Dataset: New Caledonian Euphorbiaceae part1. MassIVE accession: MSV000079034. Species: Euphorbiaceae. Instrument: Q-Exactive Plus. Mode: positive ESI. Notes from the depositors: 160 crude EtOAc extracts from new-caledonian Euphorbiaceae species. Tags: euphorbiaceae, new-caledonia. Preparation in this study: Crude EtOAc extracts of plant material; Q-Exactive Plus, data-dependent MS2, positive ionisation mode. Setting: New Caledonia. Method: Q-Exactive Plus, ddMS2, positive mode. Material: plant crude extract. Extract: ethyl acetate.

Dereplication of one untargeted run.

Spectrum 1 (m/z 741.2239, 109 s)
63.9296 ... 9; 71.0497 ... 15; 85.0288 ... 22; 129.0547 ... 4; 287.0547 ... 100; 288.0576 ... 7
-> Level 2: Clitorin | C33H40O19 | [M+H]+ | CC1OC(OCC2OC(Oc3c(-c4ccc(O)cc4)oc4cc(O)cc(O)c4c3=O)C(OC3OC(C)C(O)C(O)C3O)C(O)C2O)C(O)C(O)C1O Could also be Kaempferol-3-O-galactoside-6''-rhamnoside-3'''-rha (CC1OC(OC2C(O)C(C)OC(OCC3OC(Oc4c(-c5ccc(O)cc5)oc5cc(O)cc(O)c5c4=O)C(O)C(O)C3O)C2O)C(O)C(O)C1O).

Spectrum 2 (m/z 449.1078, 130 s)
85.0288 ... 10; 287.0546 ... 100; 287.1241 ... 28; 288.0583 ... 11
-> [M+H]+ of Kaempferol-3-O-glucoside (C21H20O11); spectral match. O=c1c(OC2OC(CO)C(O)C(O)C2O)c(-c2ccc(O)cc2)oc2cc(O)cc(O)c12 Stereochemistry is not determined.

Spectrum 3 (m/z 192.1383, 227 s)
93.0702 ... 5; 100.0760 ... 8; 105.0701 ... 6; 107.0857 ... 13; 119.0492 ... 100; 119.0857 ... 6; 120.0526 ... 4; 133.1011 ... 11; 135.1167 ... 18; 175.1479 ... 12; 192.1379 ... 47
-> C12H17NO, [M+H]+: DEET or an isomer (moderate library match). N(CC)(CC)C(=O)c1cccc(C)c1

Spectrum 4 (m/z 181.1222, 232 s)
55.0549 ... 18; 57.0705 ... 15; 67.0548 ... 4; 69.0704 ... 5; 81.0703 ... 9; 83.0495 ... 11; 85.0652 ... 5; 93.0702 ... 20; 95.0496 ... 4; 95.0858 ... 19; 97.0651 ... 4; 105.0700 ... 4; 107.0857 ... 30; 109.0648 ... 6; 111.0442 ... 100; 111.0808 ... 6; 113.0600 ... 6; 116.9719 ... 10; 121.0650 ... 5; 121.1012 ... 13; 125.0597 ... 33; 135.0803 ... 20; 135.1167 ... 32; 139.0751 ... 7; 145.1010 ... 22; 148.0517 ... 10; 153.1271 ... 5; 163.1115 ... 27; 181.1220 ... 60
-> Ion C11H17O2+; neutral C11H16O2, RDBE 4; structure open.

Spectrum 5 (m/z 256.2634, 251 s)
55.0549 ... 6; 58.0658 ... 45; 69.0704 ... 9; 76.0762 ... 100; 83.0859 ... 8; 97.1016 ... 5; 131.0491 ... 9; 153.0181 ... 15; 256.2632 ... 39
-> C16H33NO, [M+H]+: *NCCCO with * = one 13:1 alkyl chain or an isomer (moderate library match).

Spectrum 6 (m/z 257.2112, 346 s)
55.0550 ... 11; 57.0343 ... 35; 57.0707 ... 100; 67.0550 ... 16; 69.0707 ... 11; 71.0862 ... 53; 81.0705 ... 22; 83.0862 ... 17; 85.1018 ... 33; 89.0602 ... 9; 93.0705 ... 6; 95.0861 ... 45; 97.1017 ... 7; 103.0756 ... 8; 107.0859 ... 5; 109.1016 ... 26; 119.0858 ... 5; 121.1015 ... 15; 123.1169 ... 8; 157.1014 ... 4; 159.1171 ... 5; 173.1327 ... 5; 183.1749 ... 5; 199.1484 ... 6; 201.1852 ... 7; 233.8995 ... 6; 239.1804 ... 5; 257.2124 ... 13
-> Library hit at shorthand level: MG 12:0 | C15H30O4 | [M+H-H2O]+.

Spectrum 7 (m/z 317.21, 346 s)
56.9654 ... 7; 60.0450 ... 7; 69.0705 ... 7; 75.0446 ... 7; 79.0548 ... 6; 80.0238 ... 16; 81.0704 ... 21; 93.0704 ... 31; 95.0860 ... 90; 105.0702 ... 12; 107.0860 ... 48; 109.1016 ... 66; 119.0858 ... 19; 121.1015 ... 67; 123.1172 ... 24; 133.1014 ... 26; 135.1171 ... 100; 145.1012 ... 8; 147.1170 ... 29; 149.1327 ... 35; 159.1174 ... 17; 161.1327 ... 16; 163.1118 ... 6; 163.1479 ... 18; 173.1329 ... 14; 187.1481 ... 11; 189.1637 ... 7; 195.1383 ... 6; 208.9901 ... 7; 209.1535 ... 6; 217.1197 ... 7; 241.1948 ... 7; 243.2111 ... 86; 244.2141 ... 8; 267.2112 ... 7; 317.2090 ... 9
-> Tentative: 7-ethenyl-1,4a,7-trimethyl-6-oxo-2,3,4,8,8a,9,10,10a-octahydrophenanthrene-1-carboxylic acid (C20H28O3, [M+H]+), C=CC1(C)CC2CCC3C(C)(C(=O)O)CCCC3(C)C2=CC1=O, or a close isomer.
